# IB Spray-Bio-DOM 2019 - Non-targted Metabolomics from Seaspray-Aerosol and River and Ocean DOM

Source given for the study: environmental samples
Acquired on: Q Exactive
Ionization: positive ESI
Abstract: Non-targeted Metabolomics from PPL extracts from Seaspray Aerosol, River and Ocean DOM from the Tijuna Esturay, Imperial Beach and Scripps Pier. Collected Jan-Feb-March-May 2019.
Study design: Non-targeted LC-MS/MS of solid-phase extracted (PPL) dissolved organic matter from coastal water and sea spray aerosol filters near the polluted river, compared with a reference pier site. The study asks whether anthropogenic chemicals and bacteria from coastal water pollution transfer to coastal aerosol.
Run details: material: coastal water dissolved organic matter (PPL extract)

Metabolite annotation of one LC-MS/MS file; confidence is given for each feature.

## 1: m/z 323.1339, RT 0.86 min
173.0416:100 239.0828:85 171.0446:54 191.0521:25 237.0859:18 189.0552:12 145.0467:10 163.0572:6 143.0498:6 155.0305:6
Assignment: Not annotated.

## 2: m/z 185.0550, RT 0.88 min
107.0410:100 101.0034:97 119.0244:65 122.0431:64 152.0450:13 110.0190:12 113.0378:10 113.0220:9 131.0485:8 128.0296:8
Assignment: Unknown.

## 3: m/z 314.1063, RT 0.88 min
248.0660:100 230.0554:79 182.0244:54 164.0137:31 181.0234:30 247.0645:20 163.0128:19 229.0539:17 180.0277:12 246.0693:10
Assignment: Unknown.

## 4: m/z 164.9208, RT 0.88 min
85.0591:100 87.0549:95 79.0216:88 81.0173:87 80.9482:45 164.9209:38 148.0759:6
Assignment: Unknown.

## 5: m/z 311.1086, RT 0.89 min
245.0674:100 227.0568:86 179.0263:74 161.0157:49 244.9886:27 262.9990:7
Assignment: No annotation.

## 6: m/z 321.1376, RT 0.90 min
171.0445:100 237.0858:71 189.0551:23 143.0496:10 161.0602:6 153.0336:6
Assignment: No confident match or formula.

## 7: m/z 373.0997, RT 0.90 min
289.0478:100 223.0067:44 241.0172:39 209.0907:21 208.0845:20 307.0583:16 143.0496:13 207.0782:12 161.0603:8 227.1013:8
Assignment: Unassigned.

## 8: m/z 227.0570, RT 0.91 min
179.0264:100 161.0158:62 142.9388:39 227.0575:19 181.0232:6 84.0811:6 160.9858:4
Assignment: No annotation.

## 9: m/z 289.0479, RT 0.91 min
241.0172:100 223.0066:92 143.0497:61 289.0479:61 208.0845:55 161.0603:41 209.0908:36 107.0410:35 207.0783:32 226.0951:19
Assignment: Unassigned.

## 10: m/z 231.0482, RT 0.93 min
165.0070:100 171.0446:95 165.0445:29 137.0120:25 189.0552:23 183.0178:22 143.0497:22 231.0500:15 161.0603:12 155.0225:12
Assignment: Unassigned.

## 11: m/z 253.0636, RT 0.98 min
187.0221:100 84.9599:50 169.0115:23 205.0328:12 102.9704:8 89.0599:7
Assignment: Unassigned.

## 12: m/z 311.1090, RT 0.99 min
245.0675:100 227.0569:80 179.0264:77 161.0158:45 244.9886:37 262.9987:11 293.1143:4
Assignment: No confident match or formula.

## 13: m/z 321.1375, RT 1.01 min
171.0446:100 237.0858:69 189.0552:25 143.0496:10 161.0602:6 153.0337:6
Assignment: Unknown.

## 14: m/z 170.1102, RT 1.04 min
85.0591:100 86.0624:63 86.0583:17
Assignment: Unassigned.

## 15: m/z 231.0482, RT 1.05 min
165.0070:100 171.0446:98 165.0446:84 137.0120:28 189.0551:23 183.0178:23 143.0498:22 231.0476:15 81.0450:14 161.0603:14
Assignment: Unassigned.

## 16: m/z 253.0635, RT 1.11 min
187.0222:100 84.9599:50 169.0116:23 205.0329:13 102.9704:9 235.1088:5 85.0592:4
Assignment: No confident match or formula.

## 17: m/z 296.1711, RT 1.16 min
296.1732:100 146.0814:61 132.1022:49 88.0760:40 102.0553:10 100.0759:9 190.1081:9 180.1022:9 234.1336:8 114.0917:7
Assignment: Unknown.

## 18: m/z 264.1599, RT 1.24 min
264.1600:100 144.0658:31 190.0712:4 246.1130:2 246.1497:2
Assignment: Ion formula C15H22NO3+; adduct and structure open.
Peak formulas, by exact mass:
  m/z 264.1600 C15H22NO3+ precursor
  m/z 246.1497 C15H20NO2+
  m/z 144.0658 C6H10NO3+

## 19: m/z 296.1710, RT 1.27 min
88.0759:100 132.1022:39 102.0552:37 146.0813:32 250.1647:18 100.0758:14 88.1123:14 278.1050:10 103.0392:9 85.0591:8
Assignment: Ion C12H26NO7+, likely [M+H]+ of C12H25NO7; structure open.
Peak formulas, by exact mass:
  m/z 250.1647 C11H24NO5+
  m/z 146.0813 C6H12NO3+
  m/z 132.1022 C6H14NO2+
  m/z 103.0392 C4H7O3+
  m/z 102.0552 C4H8NO2+
  m/z 100.0758 C5H10NO+
  m/z 88.1123 C5H14N+
  m/z 88.0759 C4H10NO+

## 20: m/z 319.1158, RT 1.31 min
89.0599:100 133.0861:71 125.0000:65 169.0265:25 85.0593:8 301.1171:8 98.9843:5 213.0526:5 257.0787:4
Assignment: Ion C10H24O9P+, likely [M+H]+ of C10H23O9P; structure open. Class: Organic phosphoric acids and derivatives.
Peak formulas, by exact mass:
  m/z 257.0787 C8H18O7P+
  m/z 213.0526 C6H14O6P+
  m/z 169.0265 C4H10O5P+
  m/z 125.0000 C2H6O4P+
  m/z 98.9843 H4O4P+
  m/z 89.0599 C4H9O2+
Possible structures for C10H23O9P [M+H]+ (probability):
  22% O=P(O)(O)OCCOCCOCCOCCOCCO (in silico)
  78% not listed

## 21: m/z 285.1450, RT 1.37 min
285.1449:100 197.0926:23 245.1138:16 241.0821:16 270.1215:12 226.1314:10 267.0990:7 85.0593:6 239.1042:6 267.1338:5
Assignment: Ion C13H21N2O5+, likely [M+H]+ of C13H20N2O5; structure open. Class: Carboxylic acids and derivatives.
Peak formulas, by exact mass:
  m/z 285.1449 C13H21N2O5+ precursor
  m/z 270.1215 C12H18N2O5+•
  m/z 267.1338 C13H19N2O4+
  m/z 245.1138 C10H17N2O5+
  m/z 241.0821 C10H13N2O5+
  m/z 226.1314 C11H18N2O3+•
  m/z 197.0926 C9H13N2O3+
Possible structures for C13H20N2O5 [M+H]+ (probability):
  48% Palythene, CC=CNC1=C(OC)C(=NCC(=O)O)CC(O)(CO)C1
  52% not listed

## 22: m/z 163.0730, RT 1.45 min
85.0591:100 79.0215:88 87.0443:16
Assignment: No annotation.

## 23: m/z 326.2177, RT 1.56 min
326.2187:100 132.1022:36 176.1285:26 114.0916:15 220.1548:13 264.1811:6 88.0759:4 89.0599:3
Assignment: Ion C14H32NO7+, likely [M+H]+ of C14H31NO7; structure open.
Peak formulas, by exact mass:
  m/z 326.2187 C14H32NO7+ precursor
  m/z 264.1811 C12H26NO5+
  m/z 220.1548 C10H22NO4+
  m/z 176.1285 C8H18NO3+
  m/z 132.1022 C6H14NO2+
  m/z 114.0916 C6H12NO+
  m/z 89.0599 C4H9O2+
  m/z 88.0759 C4H10NO+
Possible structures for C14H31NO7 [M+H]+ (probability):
  41% OCCOCCOCCNCCOCCOCCOCCO
  21% OCCOCCOCCN(CCOCCO)CCOCCO
  12% 2-[bis[2-[2-(2-hydroxyethoxy)ethoxy]ethyl]amino]ethanol, OCCOCCOCCN(CCO)CCOCCOCCO
  4% OCCOCCNCCOCCOCCOCCOCCO
  4% OCCOCCOCCOCCN(CCO)CCOCCO
  18% not listed

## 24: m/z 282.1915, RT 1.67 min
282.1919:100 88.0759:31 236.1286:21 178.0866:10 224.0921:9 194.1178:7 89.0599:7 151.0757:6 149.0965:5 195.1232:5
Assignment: Ion C12H28NO6+, likely [M+H]+ of C12H27NO6; structure open.
Peak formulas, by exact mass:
  m/z 282.1919 C12H28NO6+ precursor
  m/z 195.1232 C8H19O5+
  m/z 194.1178 C11H16NO2+
  m/z 151.0757 C9H11O2+
  m/z 149.0965 C10H13O+
  m/z 89.0599 C4H9O2+
  m/z 88.0759 C4H10NO+
Possible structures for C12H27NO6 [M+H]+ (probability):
  22% NCCOCCOCCOCCOCCOCCO
  9% OCCNCCOCCOCCOCCOCCO
  69% not listed

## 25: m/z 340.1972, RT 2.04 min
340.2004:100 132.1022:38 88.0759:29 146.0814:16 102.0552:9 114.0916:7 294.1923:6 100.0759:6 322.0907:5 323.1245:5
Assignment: No annotation.

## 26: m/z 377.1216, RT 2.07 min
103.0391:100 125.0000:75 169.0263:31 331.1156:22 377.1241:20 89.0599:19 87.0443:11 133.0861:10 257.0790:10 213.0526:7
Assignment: Ion C12H26O11P+, likely [M+H]+ of C12H25O11P; structure open. Class: Organic phosphoric acids and derivatives.
Peak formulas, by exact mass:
  m/z 377.1241 C12H26O11P+ precursor
  m/z 331.1156 C11H24O9P+
  m/z 257.0790 C8H18O7P+
  m/z 213.0526 C6H14O6P+
  m/z 169.0263 C4H10O5P+
  m/z 125.0000 C2H6O4P+
  m/z 103.0391 C4H7O3+
  m/z 89.0599 C4H9O2+
  m/z 87.0443 C4H7O2+
Possible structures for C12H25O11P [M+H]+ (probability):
  18% O=C(O)COCCOCCOCCOCCOCCOP(=O)(O)O (in silico)
  82% not listed

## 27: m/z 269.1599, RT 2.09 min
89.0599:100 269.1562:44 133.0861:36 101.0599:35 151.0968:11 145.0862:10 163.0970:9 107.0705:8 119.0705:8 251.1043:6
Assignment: Ion C11H25O7+, likely [M+H]+ of C11H24O7; structure open. Class: Glycerolipids.
Peak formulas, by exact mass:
  m/z 163.0970 C7H15O4+
  m/z 151.0968 C6H15O4+
  m/z 145.0862 C7H13O3+
  m/z 119.0705 C5H11O3+
  m/z 107.0705 C4H11O3+
  m/z 101.0599 C5H9O2+
  m/z 89.0599 C4H9O2+
Possible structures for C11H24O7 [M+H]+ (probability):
  15% 1,3-bis[2-(2-hydroxyethoxy)ethoxy]propan-2-ol, OCCOCCOCC(O)COCCOCCO
  8% OCCOCCOCCOCC(O)COCCO (in silico)
  8% OCCOCCOCCOCCOCC(O)CO
  4% 2-[2-[1,3-bis(2-hydroxyethoxy)propan-2-yloxy]ethoxy]ethanol, OCCOCCOC(COCCO)COCCO
  65% not listed

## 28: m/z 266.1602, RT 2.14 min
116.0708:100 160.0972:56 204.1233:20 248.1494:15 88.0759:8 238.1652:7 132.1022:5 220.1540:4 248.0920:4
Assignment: Ion C11H24NO6+, likely [M+H]+ of C11H23NO6; structure open. Class: Carboxylic acids and derivatives.
Peak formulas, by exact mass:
  m/z 248.1494 C11H22NO5+
  m/z 238.1652 C10H24NO5+
  m/z 220.1540 C10H22NO4+
  m/z 204.1233 C9H18NO4+
  m/z 160.0972 C7H14NO3+
  m/z 132.1022 C6H14NO2+
  m/z 116.0708 C5H10NO2+
  m/z 88.0759 C4H10NO+
Possible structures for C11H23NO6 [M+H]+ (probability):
  12% O=CN(CCOCCO)CCOCCOCCO (in silico)
  88% not listed

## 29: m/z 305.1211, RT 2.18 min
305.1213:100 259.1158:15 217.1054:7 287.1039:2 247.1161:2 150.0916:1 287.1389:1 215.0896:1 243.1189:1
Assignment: Ion C11H22NaO8+, likely [M+Na]+ of C11H22O8; structure open.
Peak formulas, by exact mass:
  m/z 305.1213 C11H22NaO8+ precursor
  m/z 259.1158 C10H20NaO6+
  m/z 247.1161 C9H20NaO6+
  m/z 217.1054 C8H18NaO5+
  m/z 215.0896 C8H16NaO5+
Possible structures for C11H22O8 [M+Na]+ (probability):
  20% O=C(O)C(O)COCCOCCOCCOCCO (in silico)
  80% not listed

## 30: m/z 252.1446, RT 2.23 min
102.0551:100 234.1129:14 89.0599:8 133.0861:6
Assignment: Ion formula C10H22NO6+; adduct and structure open. Class: Carboxylic acids and derivatives.
Peak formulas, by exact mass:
  m/z 102.0551 C4H8NO2+
  m/z 89.0599 C4H9O2+
